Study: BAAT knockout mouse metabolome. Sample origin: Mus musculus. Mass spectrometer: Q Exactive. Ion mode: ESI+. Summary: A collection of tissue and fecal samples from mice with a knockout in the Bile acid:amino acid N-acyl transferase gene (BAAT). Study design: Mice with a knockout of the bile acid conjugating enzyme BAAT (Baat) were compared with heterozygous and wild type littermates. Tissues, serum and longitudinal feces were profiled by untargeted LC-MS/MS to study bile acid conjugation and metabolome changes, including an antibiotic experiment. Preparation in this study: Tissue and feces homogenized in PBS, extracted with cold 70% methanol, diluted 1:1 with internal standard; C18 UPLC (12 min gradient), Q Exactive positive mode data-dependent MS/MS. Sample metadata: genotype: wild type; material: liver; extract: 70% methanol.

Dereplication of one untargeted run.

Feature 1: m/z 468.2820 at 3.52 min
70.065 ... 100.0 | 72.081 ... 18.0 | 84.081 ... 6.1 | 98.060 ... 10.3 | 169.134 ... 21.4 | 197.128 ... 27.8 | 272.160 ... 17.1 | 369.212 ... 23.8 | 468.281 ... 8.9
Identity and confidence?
Ion C22H38N5O6+, likely [M+H]+ of C22H37N5O6; structure open. Class: Polypeptides.
Assigned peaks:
- 468.281 C22H38N5O6+ (precursor)
- 369.212 C17H29N4O5+ (C5H9NO lost)
- 272.160 C12H22N3O4+ (C10H16N2O2 lost)
- 197.128 C10H17N2O2+
- 169.134 C9H17N2O+
- 98.060 C5H8NO+
- 84.081 C5H10N+
- 72.081 C4H10N+
- 70.065 C4H8N+
Candidates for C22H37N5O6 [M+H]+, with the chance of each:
- CC(C)C(N)C(=O)N1CCCC1C(=O)N1CCCC1C(=O)NC(C(=O)NCC(=O)O)C(C)C (in silico) 0.20
- something else 0.80

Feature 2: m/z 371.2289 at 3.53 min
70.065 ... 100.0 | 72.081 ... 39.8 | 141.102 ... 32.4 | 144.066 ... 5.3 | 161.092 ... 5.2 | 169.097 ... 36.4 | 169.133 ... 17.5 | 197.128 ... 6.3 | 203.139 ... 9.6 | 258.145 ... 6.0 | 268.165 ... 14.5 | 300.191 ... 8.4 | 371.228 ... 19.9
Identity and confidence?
Ion C17H31N4O5+, likely [M+H]+ of C17H30N4O5; structure open. Class: Polypeptides.
Assigned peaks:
- 371.228 C17H31N4O5+ (precursor)
- 300.191 C14H26N3O4+ (C3H5NO lost)
- 268.165 C13H22N3O3+ (C4H9NO2 lost)
- 258.145 C11H20N3O4+ (C6H11NO lost)
- 203.139 C9H19N2O3+ (C8H12N2O2 lost)
- 197.128 C10H17N2O2+ (C7H14N2O3 lost)
- 169.133 C9H17N2O+
- 169.097 C8H13N2O2+
- 161.092 C6H13N2O3+
- 144.066 C6H10NO3+
- 141.102 C7H13N2O+
- 72.081 C4H10N+
- 70.065 C4H8N+
Candidates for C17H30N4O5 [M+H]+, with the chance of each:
- COC(=O)C(C)NC(=O)C(NC(=O)C1CCCN1C(=O)C(C)N)C(C)C (in silico) 0.13
- something else 0.87

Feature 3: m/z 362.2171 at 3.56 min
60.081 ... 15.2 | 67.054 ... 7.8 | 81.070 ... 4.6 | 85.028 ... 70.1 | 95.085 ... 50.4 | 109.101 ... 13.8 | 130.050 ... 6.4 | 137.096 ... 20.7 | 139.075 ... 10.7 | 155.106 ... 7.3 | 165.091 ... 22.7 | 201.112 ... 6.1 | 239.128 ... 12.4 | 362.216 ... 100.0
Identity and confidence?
Lipid CAR 10:1;O3 (C17H31NO7, [M+H]+); chains and positions are not fixed.
Assigned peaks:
- 362.216 C17H32NO7+ (precursor)
- 201.112 C10H17O4+ (C7H15NO3 lost)
- 165.091 C10H13O2+ (C7H19NO5 lost)
- 155.106 C9H15O2+
- 139.075 C8H11O2+
- 137.096 C9H13O+
- 130.050 C5H8NO3+
- 109.101 C8H13+
- 95.085 C7H11+
- 85.028 C4H5O2+
- 81.070 C6H9+
- 67.054 C5H7+
- 60.081 C3H10N+

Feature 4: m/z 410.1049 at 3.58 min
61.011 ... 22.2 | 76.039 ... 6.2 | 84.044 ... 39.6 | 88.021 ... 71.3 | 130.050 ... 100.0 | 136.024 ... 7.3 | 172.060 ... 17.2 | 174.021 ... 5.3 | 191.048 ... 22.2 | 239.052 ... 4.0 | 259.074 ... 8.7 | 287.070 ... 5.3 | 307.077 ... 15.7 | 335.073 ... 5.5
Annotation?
Ion C14H24N3O7S2+, likely [M+H]+ of C14H23N3O7S2; structure open. Class: Carboxylic acids and derivatives.
Assigned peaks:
- 335.073 C12H19N2O5S2+ (C2H5NO2 lost)
- 307.077 C11H19N2O4S2+ (C3H5NO3 lost)
- 287.070 C11H15N2O5S+ (C3H9NO2S lost)
- 259.074 C10H15N2O4S+ (C4H9NO3S lost)
- 239.052 C7H15N2O3S2+ (C7H9NO4 lost)
- 174.021 C6H8NO3S+
- 172.060 C7H10NO4+
- 130.050 C5H8NO3+
- 88.021 C3H6NS+
- 84.044 C4H6NO+
- 76.039 C2H6NO2+
- 61.011 C2H5S+
Candidates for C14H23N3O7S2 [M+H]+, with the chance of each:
- CSCSCC(NC(=O)CCC(NC(C)=O)C(=O)O)C(=O)NCC(=O)O (in silico) 0.21
- CSCSCC(NC(=O)C(CCC(=O)O)NC(C)=O)C(=O)NCC(=O)O 0.08
- something else 0.71

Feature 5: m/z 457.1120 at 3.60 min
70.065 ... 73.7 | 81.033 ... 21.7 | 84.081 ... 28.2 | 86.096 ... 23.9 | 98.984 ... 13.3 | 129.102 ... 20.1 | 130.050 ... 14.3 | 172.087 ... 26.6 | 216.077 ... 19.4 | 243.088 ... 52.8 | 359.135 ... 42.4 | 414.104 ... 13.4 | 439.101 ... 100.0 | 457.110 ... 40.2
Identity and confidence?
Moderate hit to flavin mononucleotide, Cc1cc2nc3c(=O)[nH]c(=O)nc-3n(CC(O)C(O)C(O)COP(=O)(O)O)c2cc1C; C17H21N4O9P as [M+H]+. The formula is firmer than the structure. Compound class: Flavin nucleotides.
Assigned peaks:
- 457.110 C17H22N4O9P+ (precursor)
- 439.101 C17H20N4O8P+ (H2O lost)
- 414.104 C16H21N3O8P+ (HNCO lost)
- 359.135 C17H19N4O5+ (H3PO4 lost)
- 243.088 C12H11N4O2+
- 216.077 C11H10N3O2+
- 172.087 C10H10N3+
- 98.984 H4O4P+
- 84.081 C5H10N+
- 81.033 C5H5O+
- 70.065 C4H8N+

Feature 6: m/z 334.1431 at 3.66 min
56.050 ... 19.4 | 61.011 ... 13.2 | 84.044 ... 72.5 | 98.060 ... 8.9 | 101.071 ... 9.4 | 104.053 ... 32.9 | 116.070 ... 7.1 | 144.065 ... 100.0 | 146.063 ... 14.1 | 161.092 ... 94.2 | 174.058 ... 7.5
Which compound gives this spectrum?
Ion C13H24N3O5S+, likely [M+H]+ of C13H23N3O5S; structure open. Class: Carboxylic acids and derivatives.
Assigned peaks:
- 174.058 C7H12NO2S+ (C6H12N2O3 lost)
- 161.092 C6H13N2O3+ (C7H11NO2S lost)
- 146.063 C6H12NOS+ (C7H12N2O4 lost)
- 144.065 C6H10NO3+ (C7H14N2O2S lost)
- 116.070 C5H10NO2+
- 104.053 C4H10NS+
- 101.071 C4H9N2O+
- 98.060 C5H8NO+
- 84.044 C4H6NO+
- 61.011 C2H5S+
- 56.050 C3H6N+
Candidates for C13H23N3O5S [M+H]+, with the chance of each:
- COC(=O)C(CCC(N)=O)NC(=O)C(CCSC)NC(C)=O (in silico) 0.22
- something else 0.78

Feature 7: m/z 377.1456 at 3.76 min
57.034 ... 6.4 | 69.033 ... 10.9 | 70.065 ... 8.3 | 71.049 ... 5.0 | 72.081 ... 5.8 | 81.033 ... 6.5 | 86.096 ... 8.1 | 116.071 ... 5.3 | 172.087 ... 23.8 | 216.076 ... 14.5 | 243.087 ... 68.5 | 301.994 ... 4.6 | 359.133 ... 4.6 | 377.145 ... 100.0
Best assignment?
Riboflavin, C17H20N4O6, [M+H]+, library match (level 2). SMILES OC(CO)C(O)C(O)Cn1c2nc(=O)[nH]c(=O)c-2nc2cc(C)c(C)cc21.
Assigned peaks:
- 377.145 C17H21N4O6+ (precursor)
- 216.076 C11H10N3O2+ (C6H11NO4 lost)
- 172.087 C10H10N3+
- 81.033 C5H5O+
- 71.049 C4H7O+
- 69.033 C4H5O+
- 57.034 C3H5O+

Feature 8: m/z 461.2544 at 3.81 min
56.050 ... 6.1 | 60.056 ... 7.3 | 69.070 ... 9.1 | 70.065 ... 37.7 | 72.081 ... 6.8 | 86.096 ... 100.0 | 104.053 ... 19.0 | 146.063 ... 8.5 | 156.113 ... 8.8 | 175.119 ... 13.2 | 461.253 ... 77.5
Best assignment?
The ion is C19H37N6O5S+.
Assigned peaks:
- 461.253 C19H37N6O5S+ (precursor)
- 175.119 C6H15N4O2+
- 156.113 C7H14N3O+
- 146.063 C6H12NOS+
- 104.053 C4H10NS+
- 86.096 C5H12N+
- 72.081 C4H10N+
- 70.065 C4H8N+
- 69.070 C5H9+
- 56.050 C3H6N+

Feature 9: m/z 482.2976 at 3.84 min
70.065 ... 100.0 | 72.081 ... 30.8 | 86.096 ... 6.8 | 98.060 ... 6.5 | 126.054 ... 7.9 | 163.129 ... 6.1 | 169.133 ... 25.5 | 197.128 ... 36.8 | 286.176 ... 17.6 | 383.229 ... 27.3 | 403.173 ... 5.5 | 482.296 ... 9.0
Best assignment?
Ion C23H40N5O6+, likely [M+H]+ of C23H39N5O6; structure open.
Assigned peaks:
- 482.296 C23H40N5O6+ (precursor)
- 383.229 C18H31N4O5+ (C5H9NO lost)
- 286.176 C13H24N3O4+ (C10H16N2O2 lost)
- 197.128 C10H17N2O2+
- 169.133 C9H17N2O+
- 126.054 C6H8NO2+
- 98.060 C5H8NO+
- 86.096 C5H12N+
- 72.081 C4H10N+
- 70.065 C4H8N+
Candidates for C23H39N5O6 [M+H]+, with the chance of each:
- CC(NC(=O)C(NC(=O)C1CCCN1C(=O)C1CCCN1C(=O)C(N)C(C)C)C(C)C)C(=O)O (in silico) 0.23
- something else 0.77

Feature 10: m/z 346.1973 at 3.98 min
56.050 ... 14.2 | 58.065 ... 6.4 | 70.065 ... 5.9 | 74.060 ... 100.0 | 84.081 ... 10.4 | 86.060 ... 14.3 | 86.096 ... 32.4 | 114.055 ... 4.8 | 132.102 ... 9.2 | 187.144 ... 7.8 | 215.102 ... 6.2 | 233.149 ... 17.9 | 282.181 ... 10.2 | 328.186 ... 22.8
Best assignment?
Ion C15H28N3O6+, likely [M+H]+ of C15H27N3O6; structure open. Class: Carboxylic acids and derivatives.
Assigned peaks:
- 328.186 C15H26N3O5+ (H2O lost)
- 282.181 C14H24N3O3+ (CH2O2 + H2O lost)
- 233.149 C10H21N2O4+ (C5H7NO2 lost)
- 215.102 C9H15N2O4+ (C6H13NO2 lost)
- 187.144 C9H19N2O2+ (C6H9NO4 lost)
- 132.102 C6H14NO2+
- 114.055 C5H8NO2+
- 86.096 C5H12N+
- 86.060 C4H8NO+
- 84.081 C5H10N+
- 74.060 C3H8NO+
- 70.065 C4H8N+
- 58.065 C3H8N+
- 56.050 C3H6N+

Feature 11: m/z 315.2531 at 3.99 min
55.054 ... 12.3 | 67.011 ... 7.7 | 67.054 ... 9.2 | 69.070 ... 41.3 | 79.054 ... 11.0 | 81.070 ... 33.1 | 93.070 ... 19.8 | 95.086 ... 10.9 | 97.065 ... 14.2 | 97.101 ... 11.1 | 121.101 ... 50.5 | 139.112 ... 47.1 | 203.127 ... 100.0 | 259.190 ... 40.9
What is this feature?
Level 2: Dibutyl sebacate | C18H34O4 | [M+H]+ | CCCCOC(=O)CCCCCCCCC(=O)OCCCC. Class: Lipids and lipid-like molecules > Fatty Acyls.
Assigned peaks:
- 259.190 C14H27O4+ from *OC(=O)CCCCCCCCC(=O)OCCCC
- 203.127 C10H19O4+ (C8H16 lost)
- 139.112 C9H15O+ (C9H20O3 lost)
- 121.101 C9H13+ (C9H22O4 lost)
- 97.101 C7H13+
- 97.065 C6H9O+
- 95.086 C7H11+
- 93.070 C7H9+
- 81.070 C6H9+
- 79.054 C6H7+
- 69.070 C5H9+
- 67.054 C5H7+
- 55.054 C4H7+

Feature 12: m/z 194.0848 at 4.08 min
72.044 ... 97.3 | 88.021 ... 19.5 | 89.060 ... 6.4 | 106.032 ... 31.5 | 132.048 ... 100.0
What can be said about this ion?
Ion C7H16NO3S+, likely [M+H]+ of C7H15NO3S; structure open.
Assigned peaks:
- 132.048 C5H10NOS+ (C2H6O2 lost)
- 106.032 C3H8NOS+ (C4H8O2 lost)
- 89.060 C4H9O2+ (C3H7NOS lost)
- 88.021 C3H6NS+ (C4H10O3 lost)
- 72.044 C3H6NO+ (C4H10O2S lost)
Candidates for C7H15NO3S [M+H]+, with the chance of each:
- CN(C)C(=S)OCCOCCO (in silico) 0.10
- CC(OCCO)SC(=O)N(C)C (in silico) 0.03
- something else 0.87

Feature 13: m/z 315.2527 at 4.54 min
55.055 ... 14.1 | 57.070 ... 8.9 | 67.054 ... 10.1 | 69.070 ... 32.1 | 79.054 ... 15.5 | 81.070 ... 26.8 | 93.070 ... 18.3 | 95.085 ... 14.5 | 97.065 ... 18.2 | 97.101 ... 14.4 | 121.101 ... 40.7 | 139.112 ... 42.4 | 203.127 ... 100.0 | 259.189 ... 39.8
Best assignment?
Putatively Dibutyl sebacate (C18H34O4, [M+H]+): CCCCOC(=O)CCCCCCCCC(=O)OCCCC.
Assigned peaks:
- 259.189 C14H27O4+ from *OC(=O)CCCCCCCCC(=O)OCCCC
- 203.127 C10H19O4+ (C8H16 lost)
- 139.112 C9H15O+ (C9H20O3 lost)
- 121.101 C9H13+ (C9H22O4 lost)
- 97.101 C7H13+
- 97.065 C6H9O+
- 95.085 C7H11+
- 93.070 C7H9+
- 81.070 C6H9+
- 79.054 C6H7+
- 69.070 C5H9+
- 67.054 C5H7+
- 57.070 C4H9+ from *CCCC
- 55.055 C4H7+

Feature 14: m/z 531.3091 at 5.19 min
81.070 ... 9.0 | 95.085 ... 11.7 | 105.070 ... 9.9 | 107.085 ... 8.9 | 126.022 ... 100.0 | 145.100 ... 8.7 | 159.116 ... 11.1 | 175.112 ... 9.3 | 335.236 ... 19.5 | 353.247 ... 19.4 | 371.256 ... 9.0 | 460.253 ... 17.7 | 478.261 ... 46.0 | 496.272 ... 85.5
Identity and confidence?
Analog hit: a known compound | CC(CCC(=O)O)C1CCC2C3C(O)CC4CC(NCCS(=O)(=O)O)CCC4(C)C3CCC12C | [M+NH4]+ | delta +13.9793 | +O -H2. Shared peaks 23, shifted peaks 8. Ion C26H47N2O7S+, neutral C26H43NO7S. Likely change: CH2 oxidized to a carbonyl. The formula is firmer than the structure.
Assigned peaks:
- 496.272 C26H42NO6S+ (H2O + NH3 lost)
- 478.261 C26H40NO5S+ (2 H2O + NH3 lost)
- 371.256 C24H35O3+ (C2H12N2O4S lost)
- 175.112 C12H15O+
- 159.116 C12H15+
- 145.100 C11H13+
- 126.022 C2H8NO3S+
- 107.085 C8H11+
- 105.070 C8H9+
- 95.085 C7H11+
- 81.070 C6H9+

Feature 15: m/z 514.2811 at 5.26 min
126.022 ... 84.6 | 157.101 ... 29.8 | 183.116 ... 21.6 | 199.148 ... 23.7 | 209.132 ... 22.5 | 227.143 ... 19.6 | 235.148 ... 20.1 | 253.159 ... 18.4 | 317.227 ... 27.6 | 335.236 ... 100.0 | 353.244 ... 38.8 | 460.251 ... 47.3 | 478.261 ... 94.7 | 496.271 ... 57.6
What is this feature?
The ion is C26H44NO7S+. Class: Steroids and steroid derivatives.
Assigned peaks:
- 496.271 C26H42NO6S+ (H2O lost)
- 478.261 C26H40NO5S+ (2 H2O lost)
- 460.251 C26H38NO4S+ (3 H2O lost)
- 335.236 C24H31O+ (C2H13NO6S lost)
- 317.227 C24H29+ (C2H15NO7S lost)
- 253.159 C18H21O+
- 235.148 C18H19+
- 227.143 C16H19O+
- 209.132 C16H17+
- 199.148 C15H19+
- 183.116 C14H15+
- 157.101 C12H13+
- 126.022 C2H8NO3S+

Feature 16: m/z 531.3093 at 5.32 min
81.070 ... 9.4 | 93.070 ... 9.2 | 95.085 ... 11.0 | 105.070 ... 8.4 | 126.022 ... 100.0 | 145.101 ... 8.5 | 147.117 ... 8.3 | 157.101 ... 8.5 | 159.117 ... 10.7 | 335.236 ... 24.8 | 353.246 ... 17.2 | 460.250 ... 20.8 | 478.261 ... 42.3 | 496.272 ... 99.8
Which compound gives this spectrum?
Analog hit: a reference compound | CC(CCC(=O)O)C1CCC2C3C(O)CC4CC(NCCS(=O)(=O)O)CCC4(C)C3CCC12C | [M+NH4]+ | delta +13.9793 | +O -H2. 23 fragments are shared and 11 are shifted. So [M+NH4]+ of C26H43NO7S. Reads as CH2 oxidized to a carbonyl. The formula is firmer than the structure.
Assigned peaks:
- 496.272 C26H42NO6S+ (H2O + NH3 lost)
- 478.261 C26H40NO5S+ (2 H2O + NH3 lost)
- 460.250 C26H38NO4S+ (H9NO3 lost)
- 159.117 C12H15+
- 147.117 C11H15+
- 145.101 C11H13+
- 126.022 C2H8NO3S+
- 105.070 C8H9+
- 95.085 C7H11+
- 93.070 C7H9+
- 81.070 C6H9+

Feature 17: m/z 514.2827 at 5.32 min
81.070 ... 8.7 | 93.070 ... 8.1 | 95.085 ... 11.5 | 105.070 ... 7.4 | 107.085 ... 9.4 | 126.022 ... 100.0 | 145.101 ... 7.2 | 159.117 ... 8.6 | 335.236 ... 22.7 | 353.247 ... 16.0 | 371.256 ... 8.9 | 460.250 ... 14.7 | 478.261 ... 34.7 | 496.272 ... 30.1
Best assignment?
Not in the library, but it fragments like Taurodeoxycholic acid (CC(CCC(=O)NCCS(=O)(=O)O)C1CCC2C3CCC4CC(O)CCC4(C)C3CC(O)C12C) offset by +13.9793 = +O -H2. 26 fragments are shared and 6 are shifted. That gives C26H43NO7S ([M+H]+). The scaffold is a hypothesis.
Assigned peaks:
- 496.272 C26H42NO6S+ (H2O lost)
- 478.261 C26H40NO5S+ (2 H2O lost)
- 353.247 C24H33O2+ (C2H11NO5S lost)
- 335.236 C24H31O+ (C2H13NO6S lost)
- 159.117 C12H15+
- 145.101 C11H13+
- 126.022 C2H8NO3S+
- 107.085 C8H11+
- 105.070 C8H9+
- 95.085 C7H11+
- 93.070 C7H9+
- 81.070 C6H9+

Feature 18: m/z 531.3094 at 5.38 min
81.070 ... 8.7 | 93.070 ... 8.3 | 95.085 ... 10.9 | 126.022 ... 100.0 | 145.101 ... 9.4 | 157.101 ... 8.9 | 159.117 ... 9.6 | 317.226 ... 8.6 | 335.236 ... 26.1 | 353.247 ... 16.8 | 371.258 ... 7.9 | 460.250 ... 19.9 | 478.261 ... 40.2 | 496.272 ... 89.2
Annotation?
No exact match. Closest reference: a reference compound, CC(CCC(=O)O)C1CCC2C3C(O)CC4CC(NCCS(=O)(=O)O)CCC4(C)C3CC(O)C12C ([M+NH4]+ 533.3255), shifted by -2.0157 (-H2). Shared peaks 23, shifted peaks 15. So [M+NH4]+ of C26H43NO7S. Probably two fewer hydrogens (one more ring or double bond); the site is not known. The scaffold is a hypothesis.
Assigned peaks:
- 496.272 C26H42NO6S+ (H2O + NH3 lost)
- 478.261 C26H40NO5S+ (2 H2O + NH3 lost)
- 460.250 C26H38NO4S+ (H9NO3 lost)
- 159.117 C12H15+
- 157.101 C12H13+
- 145.101 C11H13+
- 126.022 C2H8NO3S+
- 95.085 C7H11+
- 93.070 C7H9+
- 81.070 C6H9+

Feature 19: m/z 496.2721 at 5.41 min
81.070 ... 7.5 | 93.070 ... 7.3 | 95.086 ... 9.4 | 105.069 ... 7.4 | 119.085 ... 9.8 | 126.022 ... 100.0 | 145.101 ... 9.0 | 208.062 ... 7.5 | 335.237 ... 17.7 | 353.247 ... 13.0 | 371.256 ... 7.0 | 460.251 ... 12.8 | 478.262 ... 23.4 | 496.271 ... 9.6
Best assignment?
The ion is C26H42NO6S+. Class: Steroids and steroid derivatives.
Assigned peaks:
- 496.271 C26H42NO6S+ (precursor)
- 478.262 C26H40NO5S+ (H2O lost)
- 460.251 C26H38NO4S+ (2 H2O lost)
- 353.247 C24H33O2+ (C2H9NO4S lost)
- 335.237 C24H31O+ (C2H11NO5S lost)
- 145.101 C11H13+
- 126.022 C2H8NO3S+
- 119.085 C9H11+
- 105.069 C8H9+
- 95.086 C7H11+
- 93.070 C7H9+
- 81.070 C6H9+

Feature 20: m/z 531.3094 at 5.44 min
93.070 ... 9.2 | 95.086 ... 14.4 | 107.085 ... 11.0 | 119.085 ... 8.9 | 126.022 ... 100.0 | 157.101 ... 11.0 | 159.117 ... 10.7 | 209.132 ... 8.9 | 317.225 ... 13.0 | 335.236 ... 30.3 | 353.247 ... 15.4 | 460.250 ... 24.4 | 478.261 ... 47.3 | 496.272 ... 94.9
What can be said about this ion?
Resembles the [M+NH4]+ spectrum of a known compound (CC(CCC(=O)O)C1CCC2C3C(O)CC4CC(NCCS(=O)(=O)O)CCC4(C)C3CC(O)C12C, m/z 533.3255); the precursor differs by -H2. 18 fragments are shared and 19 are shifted. So [M+NH4]+ of C26H43NO7S. Most simply two fewer hydrogens (one more ring or double bond), position undetermined. The scaffold is a hypothesis.
Assigned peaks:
- 496.272 C26H42NO6S+ (H2O + NH3 lost)
- 478.261 C26H40NO5S+ (2 H2O + NH3 lost)
- 460.250 C26H38NO4S+ (H9NO3 lost)
- 159.117 C12H15+
- 157.101 C12H13+
- 126.022 C2H8NO3S+
- 119.085 C9H11+
- 107.085 C8H11+
- 95.086 C7H11+
- 93.070 C7H9+

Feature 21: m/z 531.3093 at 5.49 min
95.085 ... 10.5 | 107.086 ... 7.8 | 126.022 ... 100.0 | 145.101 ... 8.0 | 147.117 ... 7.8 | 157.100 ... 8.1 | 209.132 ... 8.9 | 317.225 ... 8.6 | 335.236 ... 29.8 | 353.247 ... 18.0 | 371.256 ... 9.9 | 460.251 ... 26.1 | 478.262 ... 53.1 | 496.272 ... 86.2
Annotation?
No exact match. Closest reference: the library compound, CC(CCC(=O)O)C1CCC2C3C(O)CC4CC(NCCS(=O)(=O)O)CCC4(C)C3CC(O)C12C ([M+NH4]+ 533.3255), shifted by -2.0157 (-H2). (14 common, 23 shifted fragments) Ion C26H47N2O7S+, neutral C26H43NO7S. Suggests two fewer hydrogens (one more ring or double bond). The scaffold is a hypothesis.
Assigned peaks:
- 496.272 C26H42NO6S+ (H2O + NH3 lost)
- 478.262 C26H40NO5S+ (2 H2O + NH3 lost)
- 460.251 C26H38NO4S+ (H9NO3 lost)
- 317.225 C16H33N2O2S+
- 157.100 C12H13+
- 147.117 C11H15+
- 145.101 C11H13+
- 126.022 C2H8NO3S+
- 107.086 C8H11+
- 95.085 C7H11+

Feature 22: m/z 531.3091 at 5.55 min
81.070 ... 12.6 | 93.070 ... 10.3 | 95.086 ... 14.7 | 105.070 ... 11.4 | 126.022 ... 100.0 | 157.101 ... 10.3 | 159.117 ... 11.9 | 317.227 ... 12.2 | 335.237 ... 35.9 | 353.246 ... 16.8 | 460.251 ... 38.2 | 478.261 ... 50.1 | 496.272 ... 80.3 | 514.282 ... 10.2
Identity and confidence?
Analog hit: a known compound | CC(CCC(=O)O)C1CCC2C3C(O)CC4CC(NCCS(=O)(=O)O)CCC4(C)C3CC(O)C12C | [M+NH4]+ | delta -2.0157 | -H2. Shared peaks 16, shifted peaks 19. Formula C26H43NO7S, [M+NH4]+. Likely change: two fewer hydrogens (one more ring or double bond). The link is tentative.
Assigned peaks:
- 514.282 C26H44NO7S+ (NH3 lost)
- 496.272 C26H42NO6S+ (H2O + NH3 lost)
- 478.261 C26H40NO5S+ (2 H2O + NH3 lost)
- 460.251 C26H38NO4S+ (H9NO3 lost)
- 317.227 C24H29+
- 159.117 C12H15+
- 157.101 C12H13+
- 126.022 C2H8NO3S+
- 105.070 C8H9+
- 95.086 C7H11+
- 93.070 C7H9+
- 81.070 C6H9+

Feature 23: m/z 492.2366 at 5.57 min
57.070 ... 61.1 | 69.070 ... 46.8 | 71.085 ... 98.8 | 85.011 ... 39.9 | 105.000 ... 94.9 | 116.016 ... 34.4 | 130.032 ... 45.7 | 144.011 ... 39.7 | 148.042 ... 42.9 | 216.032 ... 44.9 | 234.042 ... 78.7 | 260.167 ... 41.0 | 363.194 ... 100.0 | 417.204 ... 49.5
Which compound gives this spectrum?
Ion C21H38N3O8S+, likely [M+H]+ of C21H37N3O8S; structure open. Class: Carboxylic acids and derivatives.
Assigned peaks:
- 417.204 C19H33N2O6S+ (C2H5NO2 lost)
- 363.194 C16H31N2O5S+ (C5H7NO3 lost)
- 260.167 C13H26NO2S+
- 234.042 C8H12NO5S+
- 216.032 C8H10NO4S+
- 148.042 C5H10NO2S+
- 144.011 C5H6NO2S+
- 130.032 C5H8NOS+
- 116.016 C4H6NOS+
- 105.000 C3H5O2S+
- 85.011 C4H5S+
- 71.085 C5H11+
- 69.070 C5H9+
- 57.070 C4H9+
Candidates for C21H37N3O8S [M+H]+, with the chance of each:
- CCCCC(CC)COC(=O)CCSCC(NC(=O)CCC(N)C(=O)O)C(=O)NCC(=O)O (in silico) 0.13
- CCCCCCCCOC(=O)CCSCC(NC(=O)CCC(N)C(=O)O)C(=O)NCC(=O)O (in silico) 0.04
- something else 0.83

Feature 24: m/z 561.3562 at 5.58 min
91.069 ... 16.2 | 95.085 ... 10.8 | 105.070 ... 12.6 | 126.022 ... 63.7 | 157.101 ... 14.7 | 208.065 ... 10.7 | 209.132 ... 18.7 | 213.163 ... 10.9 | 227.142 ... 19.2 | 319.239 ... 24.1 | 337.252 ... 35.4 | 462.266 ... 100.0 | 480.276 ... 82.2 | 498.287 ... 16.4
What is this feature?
Best ion formula, uncertain: C28H53N2O7S+.
Assigned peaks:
- 498.287 C26H44NO6S+ (C2H9NO lost)
- 480.276 C26H42NO5S+ (C2H11NO2 lost)
- 462.266 C26H40NO4S+ (C2H13NO3 lost)
- 337.252 C16H37N2O3S+
- 319.239 C19H31N2O2+
- 227.142 C16H19O+
- 213.163 C16H21+
- 157.101 C12H13+
- 126.022 C2H8NO3S+
- 105.070 C8H9+
- 95.085 C7H11+

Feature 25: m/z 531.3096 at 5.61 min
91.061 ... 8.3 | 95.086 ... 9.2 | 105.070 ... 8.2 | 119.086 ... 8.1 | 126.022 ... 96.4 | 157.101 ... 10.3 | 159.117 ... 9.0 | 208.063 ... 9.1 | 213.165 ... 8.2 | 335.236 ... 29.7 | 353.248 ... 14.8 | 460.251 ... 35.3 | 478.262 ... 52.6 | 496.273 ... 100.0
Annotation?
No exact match. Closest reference: a known compound, CC(CCC(=O)O)C1CCC2C3C(O)CC4CC(NCCS(=O)(=O)O)CCC4(C)C3CC(O)C12C ([M+NH4]+ 533.3255), shifted by -2.0157 (-H2). 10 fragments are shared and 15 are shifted. That gives C26H43NO7S ([M+NH4]+). Treat the relationship as a lead only.
Assigned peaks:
- 496.273 C26H42NO6S+ (H2O + NH3 lost)
- 478.262 C26H40NO5S+ (2 H2O + NH3 lost)
- 460.251 C26H38NO4S+ (H9NO3 lost)
- 353.248 C24H33O2+ (C2H14N2O5S lost)
- 159.117 C12H15+
- 157.101 C12H13+
- 126.022 C2H8NO3S+
- 119.086 C9H11+
- 105.070 C8H9+
- 95.086 C7H11+

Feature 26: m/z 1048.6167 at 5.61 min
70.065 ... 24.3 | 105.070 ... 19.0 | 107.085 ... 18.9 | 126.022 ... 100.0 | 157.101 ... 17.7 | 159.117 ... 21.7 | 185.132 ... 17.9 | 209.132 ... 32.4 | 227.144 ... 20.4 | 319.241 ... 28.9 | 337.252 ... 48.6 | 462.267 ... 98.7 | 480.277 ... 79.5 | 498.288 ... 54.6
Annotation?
The ion is C52H94N3O14S2+. This ion alone may not settle the call.
Assigned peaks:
- 480.277 C26H42NO5S+
- 227.144 C16H19O+
- 185.132 C14H17+
- 159.117 C12H15+
- 157.101 C12H13+
- 126.022 C2H8NO3S+
- 107.085 C8H11+
- 105.070 C8H9+
- 70.065 C4H8N+

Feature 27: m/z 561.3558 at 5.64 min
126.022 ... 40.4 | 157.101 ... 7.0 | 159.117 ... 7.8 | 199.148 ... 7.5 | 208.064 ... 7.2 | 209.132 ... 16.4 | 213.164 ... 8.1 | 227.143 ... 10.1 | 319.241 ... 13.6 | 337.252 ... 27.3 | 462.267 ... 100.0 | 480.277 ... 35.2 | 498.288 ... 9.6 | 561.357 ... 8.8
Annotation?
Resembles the [M+NH4]+ spectrum of Taurocholic acid (CC(CCC(=O)NCCS(=O)(=O)O)C1CCC2C3C(O)CC4CC(O)CCC4(C)C3CC(O)C12C, m/z 533.3255); the precursor differs by +C2H4. 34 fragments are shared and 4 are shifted. So [M+NH4]+ of C28H49NO7S. The formula is firmer than the structure.
Assigned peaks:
- 561.357 C28H53N2O7S+ (precursor)
- 498.288 C26H44NO6S+ (C2H9NO lost)
- 480.277 C26H42NO5S+ (C2H11NO2 lost)
- 462.267 C26H40NO4S+ (C2H13NO3 lost)
- 337.252 C16H37N2O3S+
- 319.241 C16H35N2O2S+
- 227.143 C16H19O+
- 213.164 C16H21+
- 208.064 C7H14NO4S+
- 199.148 C15H19+
- 159.117 C12H15+
- 157.101 C12H13+
- 126.022 C2H8NO3S+

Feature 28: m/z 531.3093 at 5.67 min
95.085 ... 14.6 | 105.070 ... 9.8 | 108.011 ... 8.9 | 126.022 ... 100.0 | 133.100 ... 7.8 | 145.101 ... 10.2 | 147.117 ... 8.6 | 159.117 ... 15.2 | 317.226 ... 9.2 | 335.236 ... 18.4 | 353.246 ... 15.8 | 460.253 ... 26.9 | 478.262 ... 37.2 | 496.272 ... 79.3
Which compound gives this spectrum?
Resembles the [M+NH4]+ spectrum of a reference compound (CC(CCC(=O)O)C1CCC2C3C(O)CC4CC(NCCS(=O)(=O)O)CCC4(C)C3CCC12C, m/z 517.3306); the precursor differs by +O -H2. 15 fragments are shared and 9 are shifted. That gives C26H43NO7S ([M+NH4]+). Treat the relationship as a lead only.
Assigned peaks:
- 496.272 C26H42NO6S+ (H2O + NH3 lost)
- 478.262 C26H40NO5S+ (2 H2O + NH3 lost)
- 159.117 C12H15+
- 147.117 C11H15+
- 145.101 C11H13+
- 133.100 C10H13+
- 126.022 C2H8NO3S+
- 108.011 C2H6NO2S+
- 105.070 C8H9+
- 95.085 C7H11+

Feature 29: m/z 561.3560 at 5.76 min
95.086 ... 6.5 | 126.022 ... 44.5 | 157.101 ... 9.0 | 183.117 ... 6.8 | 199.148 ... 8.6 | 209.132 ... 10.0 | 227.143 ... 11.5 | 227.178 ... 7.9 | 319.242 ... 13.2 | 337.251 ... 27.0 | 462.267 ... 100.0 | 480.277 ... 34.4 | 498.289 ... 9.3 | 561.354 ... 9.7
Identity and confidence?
Level 3: related to the [M+NH4]+ ion of Taurocholic acid, CC(CCC(=O)NCCS(=O)(=O)O)C1CCC2C3C(O)CC4CC(O)CCC4(C)C3CC(O)C12C, with +C2H4 (+28.0313 Da). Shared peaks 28, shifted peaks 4. Formula C28H49NO7S, [M+NH4]+. The link is tentative.
Assigned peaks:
- 561.354 C28H53N2O7S+ (precursor)
- 498.289 C26H44NO6S+ (C2H9NO lost)
- 480.277 C26H42NO5S+ (C2H11NO2 lost)
- 462.267 C26H40NO4S+ (C2H13NO3 lost)
- 337.251 C16H37N2O3S+
- 319.242 C16H35N2O2S+
- 227.178 C17H23+
- 227.143 C16H19O+
- 199.148 C15H19+
- 183.117 C14H15+
- 157.101 C12H13+
- 126.022 C2H8NO3S+
- 95.086 C7H11+

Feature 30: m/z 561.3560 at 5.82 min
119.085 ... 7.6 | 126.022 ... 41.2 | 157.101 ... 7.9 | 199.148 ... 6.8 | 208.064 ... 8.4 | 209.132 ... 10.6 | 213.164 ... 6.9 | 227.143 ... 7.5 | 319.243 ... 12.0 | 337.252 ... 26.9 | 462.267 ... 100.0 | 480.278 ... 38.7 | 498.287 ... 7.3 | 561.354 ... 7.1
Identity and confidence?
Ion C28H53N2O7S+, likely [M+NH4]+ of C28H49NO7S; structure open. Class: Steroids and steroid derivatives.
Assigned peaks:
- 561.354 C28H53N2O7S+ (precursor)
- 498.287 C26H44NO6S+ (C2H9NO lost)
- 480.278 C26H42NO5S+ (C2H11NO2 lost)
- 462.267 C26H40NO4S+ (C2H13NO3 lost)
- 337.252 C16H37N2O3S+
- 227.143 C16H19O+
- 213.164 C16H21+
- 208.064 C7H14NO4S+
- 199.148 C15H19+
- 157.101 C12H13+
- 126.022 C2H8NO3S+
- 119.085 C9H11+
Candidates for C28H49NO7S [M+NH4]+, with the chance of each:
- CCOC1CCC2(C)C(C1)CC(O)C1C2CC(O)C2(C)C(C(C)CCC(=O)NCCS(=O)(=O)O)CCC12 (in silico) 0.07
- CCOC1CC2CC(O)CCC2(C)C2CC(O)C3(C)C(C(C)CCC(=O)NCCS(=O)(=O)O)CCC3C12 (in silico) 0.06
- something else 0.87

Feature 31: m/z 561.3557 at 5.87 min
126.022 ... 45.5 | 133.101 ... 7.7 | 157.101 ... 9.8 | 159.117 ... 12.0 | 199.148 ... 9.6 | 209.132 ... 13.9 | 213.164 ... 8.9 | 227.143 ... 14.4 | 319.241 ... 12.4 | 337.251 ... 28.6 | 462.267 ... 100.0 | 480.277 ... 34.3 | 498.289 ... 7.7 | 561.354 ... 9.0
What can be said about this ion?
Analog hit: Taurocholic acid | CC(CCC(=O)NCCS(=O)(=O)O)C1CCC2C3C(O)CC4CC(O)CCC4(C)C3CC(O)C12C | [M+NH4]+ | delta +28.0313 | +C2H4. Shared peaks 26, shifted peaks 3. Ion C28H53N2O7S+, neutral C28H49NO7S. The link is tentative.
Assigned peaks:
- 561.354 C28H53N2O7S+ (precursor)
- 498.289 C26H44NO6S+ (C2H9NO lost)
- 480.277 C26H42NO5S+ (C2H11NO2 lost)
- 462.267 C26H40NO4S+ (C2H13NO3 lost)
- 337.251 C16H37N2O3S+
- 319.241 C16H35N2O2S+
- 227.143 C16H19O+
- 213.164 C16H21+
- 199.148 C15H19+
- 159.117 C12H15+
- 157.101 C12H13+
- 133.101 C10H13+
- 126.022 C2H8NO3S+

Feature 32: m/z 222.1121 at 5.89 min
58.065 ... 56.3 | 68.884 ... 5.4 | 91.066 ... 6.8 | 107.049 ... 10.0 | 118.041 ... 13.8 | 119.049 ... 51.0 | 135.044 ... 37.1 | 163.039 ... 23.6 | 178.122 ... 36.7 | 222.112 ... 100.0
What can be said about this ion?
The ion is C12H16NO3+.
Assigned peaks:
- 222.112 C12H16NO3+ (precursor)
- 178.122 C11H16NO+ (CO2 lost)
- 163.039 C9H7O3+ (C3H9N lost)
- 135.044 C8H7O2+ (C4H9NO lost)
- 119.049 C8H7O+ (C4H9NO2 lost)
- 118.041 C8H6O+•
- 107.049 C7H7O+ (C5H9NO2 lost)
- 58.065 C3H8N+ (C9H8O3 lost)

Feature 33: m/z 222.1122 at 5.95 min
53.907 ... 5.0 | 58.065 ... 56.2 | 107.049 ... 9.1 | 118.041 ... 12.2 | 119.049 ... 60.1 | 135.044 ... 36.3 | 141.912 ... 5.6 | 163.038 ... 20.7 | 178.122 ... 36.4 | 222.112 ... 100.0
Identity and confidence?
The ion is C12H16NO3+.
Assigned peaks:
- 222.112 C12H16NO3+ (precursor)
- 178.122 C11H16NO+ (CO2 lost)
- 163.038 C9H7O3+ (C3H9N lost)
- 135.044 C8H7O2+ (C4H9NO lost)
- 119.049 C8H7O+ (C4H9NO2 lost)
- 118.041 C8H6O+•
- 107.049 C7H7O+ (C5H9NO2 lost)
- 58.065 C3H8N+ (C9H8O3 lost)
